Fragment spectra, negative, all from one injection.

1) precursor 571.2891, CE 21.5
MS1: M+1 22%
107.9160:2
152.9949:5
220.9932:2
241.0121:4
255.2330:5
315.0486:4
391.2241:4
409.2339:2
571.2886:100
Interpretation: lysophosphatidylinositol; LPI 16:0; C25H49O12P; [M-H]-. Retention time: 137 s.
Assigned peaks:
152.9949 = C3H6O5P-
220.9932 = C6H5O9-
241.0121 = C6H10O8P-
255.2330 = C16H31O2-
315.0486 = C9H16O10P-
571.2886 = C25H48O12P- (precursor)

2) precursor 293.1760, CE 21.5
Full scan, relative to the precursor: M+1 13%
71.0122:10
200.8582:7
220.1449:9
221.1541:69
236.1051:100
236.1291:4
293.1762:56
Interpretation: Likely formula C17H26O4 ([M-H]-, ion C17H25O4-). Estimated probability 0.99. Retention time: 167 s.
Assigned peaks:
221.1541 = C14H21O2- loss of C3H4O2
236.1051 = C13H16O4-•
293.1762 = C17H25O4- (precursor)
Possible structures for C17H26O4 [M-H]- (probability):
CC(C)(C)C1=CC(O)(CCC(=O)O)C=C(C(C)(C)C)C1=O: 37%
CCOC(=O)C1=CC(O)(C(C)(C)C)C(=O)C(C(C)(C)C)=C1: 4%
(3,5-ditert-butyl-4-hydroxyphenyl) 3-hydroxypropanoate, CC(C)(C)c1cc(OC(=O)CCO)cc(C(C)(C)C)c1O: 4%
not listed: 55%

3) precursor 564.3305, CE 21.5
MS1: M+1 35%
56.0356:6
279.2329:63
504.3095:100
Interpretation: [M+HCOO]- of LPC 18:2, C26H50NO7P (rule-based lipid annotation). Retention time: 127 s.
Assigned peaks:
279.2329 = C18H31O2-
504.3095 = C25H47NO7P- loss of C2H4O2

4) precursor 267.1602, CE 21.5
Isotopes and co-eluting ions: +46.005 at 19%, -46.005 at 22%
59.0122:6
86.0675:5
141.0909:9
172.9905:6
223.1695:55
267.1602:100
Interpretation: Composition C15H23O4-; not identified further. Estimated probability 0.98. Retention time: 159 s.
Assigned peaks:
223.1695 = C14H23O2- loss of CO2
267.1602 = C15H23O4- (precursor)

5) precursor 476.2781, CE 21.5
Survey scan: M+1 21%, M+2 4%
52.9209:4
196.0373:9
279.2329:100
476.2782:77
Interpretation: Likely formula C23H44NO7P ([M-H]-, ion C23H43NO7P-). Estimated probability 1.00. Retention time: 155 s.
Assigned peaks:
196.0373 = C5H11NO5P-
279.2329 = C18H31O2- loss of C5H12NO5P
476.2782 = C23H43NO7P- (precursor)

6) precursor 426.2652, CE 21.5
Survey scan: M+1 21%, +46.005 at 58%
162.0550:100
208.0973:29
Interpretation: Likely formula C26H37NO4 ([M-H]-, ion C26H36NO4-). Estimated probability 0.96. Retention time: 135 s.
Assigned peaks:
162.0550 = C9H8NO2-
208.0973 = C11H14NO3-

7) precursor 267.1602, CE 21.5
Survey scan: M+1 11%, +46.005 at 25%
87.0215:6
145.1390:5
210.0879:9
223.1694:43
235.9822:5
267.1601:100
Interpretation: Composition C15H23O4-; not identified further. Estimated probability 0.95. Retention time: 174 s.
Assigned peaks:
223.1694 = C14H23O2- loss of CO2
267.1601 = C15H23O4- (precursor)

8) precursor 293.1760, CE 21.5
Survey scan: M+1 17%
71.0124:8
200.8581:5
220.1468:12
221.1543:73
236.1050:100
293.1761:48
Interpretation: Composition C17H25O4-; not identified further. Estimated probability 1.00. Retention time: 200 s.
Assigned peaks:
220.1468 = C14H20O2-•
221.1543 = C14H21O2- loss of C3H4O2
236.1050 = C13H16O4-•
293.1761 = C17H25O4- (precursor)

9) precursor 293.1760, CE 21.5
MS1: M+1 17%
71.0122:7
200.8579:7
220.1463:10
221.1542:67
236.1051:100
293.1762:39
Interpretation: Composition C17H25O4-; not identified further. Estimated probability 1.00. Retention time: 178 s.
Assigned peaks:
220.1463 = C14H20O2-•
221.1542 = C14H21O2- loss of C3H4O2
236.1051 = C13H16O4-•
293.1762 = C17H25O4- (precursor)

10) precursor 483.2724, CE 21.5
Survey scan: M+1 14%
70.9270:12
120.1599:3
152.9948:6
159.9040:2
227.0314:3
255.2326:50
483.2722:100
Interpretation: Lipid: LPG 16:0 (C22H45O9P, [M-H]-). Retention time: 158 s.
Assigned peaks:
152.9948 = C3H6O5P-
255.2326 = C16H31O2-
483.2722 = C22H44O9P- (precursor)

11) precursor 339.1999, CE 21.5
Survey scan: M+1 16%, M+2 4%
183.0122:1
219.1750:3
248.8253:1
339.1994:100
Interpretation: Likely formula C19H32O3S ([M-H]-, ion C19H31O3S-). Likely class: Benzene and substituted derivatives. Estimated probability 0.97. Retention time: 160 s.
Assigned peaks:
183.0122 = C8H7O3S- loss of C11H24
219.1750 = C15H23O- loss of C4H8O2S
339.1994 = C19H31O3S- (precursor)

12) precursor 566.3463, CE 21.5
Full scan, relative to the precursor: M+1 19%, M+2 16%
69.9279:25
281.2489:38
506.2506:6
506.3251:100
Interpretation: [M+HCOO]- of LPC 18:1, C26H52NO7P (rule-based lipid annotation). Retention time: 194 s.
Assigned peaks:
281.2489 = C18H33O2-
506.3251 = C25H49NO7P- loss of C2H4O2

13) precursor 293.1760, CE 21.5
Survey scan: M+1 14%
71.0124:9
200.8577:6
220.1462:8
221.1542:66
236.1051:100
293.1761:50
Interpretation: Likely formula C17H26O4 ([M-H]-, ion C17H25O4-). Estimated probability 0.99. Retention time: 189 s.
Assigned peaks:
221.1542 = C14H21O2- loss of C3H4O2
236.1051 = C13H16O4-•
293.1761 = C17H25O4- (precursor)
Possible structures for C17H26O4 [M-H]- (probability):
CC(C)(C)C1=CC(O)(CCC(=O)O)C=C(C(C)(C)C)C1=O: 37%
CCOC(=O)C1=CC(O)(C(C)(C)C)C(=O)C(C(C)(C)C)=C1: 4%
(3,5-ditert-butyl-4-hydroxyphenyl) 3-hydroxypropanoate, CC(C)(C)c1cc(OC(=O)CCO)cc(C(C)(C)C)c1O: 4%
not listed: 55%

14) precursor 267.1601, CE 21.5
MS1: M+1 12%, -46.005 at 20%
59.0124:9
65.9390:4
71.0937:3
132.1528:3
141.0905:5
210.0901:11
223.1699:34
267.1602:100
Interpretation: Composition C15H23O4-; not identified further. Estimated probability 1.00. Retention time: 136 s.
Assigned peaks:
210.0901 = C11H14O4-•
223.1699 = C14H23O2- loss of CO2
267.1602 = C15H23O4- (precursor)

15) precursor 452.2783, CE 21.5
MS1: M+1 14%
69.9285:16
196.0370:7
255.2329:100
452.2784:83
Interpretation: Lipid: LPE 16:0 (C21H44NO7P, [M-H]-). Retention time: 169 s.
Assigned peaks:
196.0370 = C5H11NO5P-
255.2329 = C16H31O2- loss of C5H12NO5P
452.2784 = C21H43NO7P- (precursor)

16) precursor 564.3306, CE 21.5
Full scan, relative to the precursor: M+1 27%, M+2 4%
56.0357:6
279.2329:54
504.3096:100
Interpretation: Fragments are those of a lysophosphatidylcholine. Mass fits LPC 18:2, C26H50NO7P, as [M+HCOO]-. Retention time: 138 s.
Assigned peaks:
279.2329 = C18H31O2-
504.3096 = C25H47NO7P- loss of C2H4O2

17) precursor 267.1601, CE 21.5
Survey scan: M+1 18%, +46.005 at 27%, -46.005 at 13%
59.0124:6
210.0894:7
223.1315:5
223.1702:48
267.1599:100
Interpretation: Composition C15H23O4-; not identified further. Estimated probability 1.00. Retention time: 148 s.
Assigned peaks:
210.0894 = C11H14O4-•
223.1702 = C14H23O2- loss of CO2
267.1599 = C15H23O4- (precursor)

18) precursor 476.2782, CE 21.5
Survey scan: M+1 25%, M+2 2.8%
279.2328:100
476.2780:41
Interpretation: Likely formula C23H44NO7P ([M-H]-, ion C23H43NO7P-). Estimated probability 1.00. Retention time: 133 s.
Assigned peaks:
279.2328 = C18H31O2- loss of C5H12NO5P
476.2780 = C23H43NO7P- (precursor)

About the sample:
Source: Solanum lycopersicum
MS platform: Thermo Q Exactive Plus Orbitrap
Preparation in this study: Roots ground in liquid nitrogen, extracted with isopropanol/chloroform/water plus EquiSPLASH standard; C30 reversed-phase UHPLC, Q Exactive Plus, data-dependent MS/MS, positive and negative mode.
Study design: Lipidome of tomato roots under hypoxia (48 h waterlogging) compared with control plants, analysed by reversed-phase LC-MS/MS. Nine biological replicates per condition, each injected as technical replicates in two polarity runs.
Run details: strain: Moneymaker; extract: isopropanol/chloroform/methanol lipid extraction; method: C30 reversed phase, negative mode; material: roots; treatment: hypoxia (48 h waterlogging)
Dataset: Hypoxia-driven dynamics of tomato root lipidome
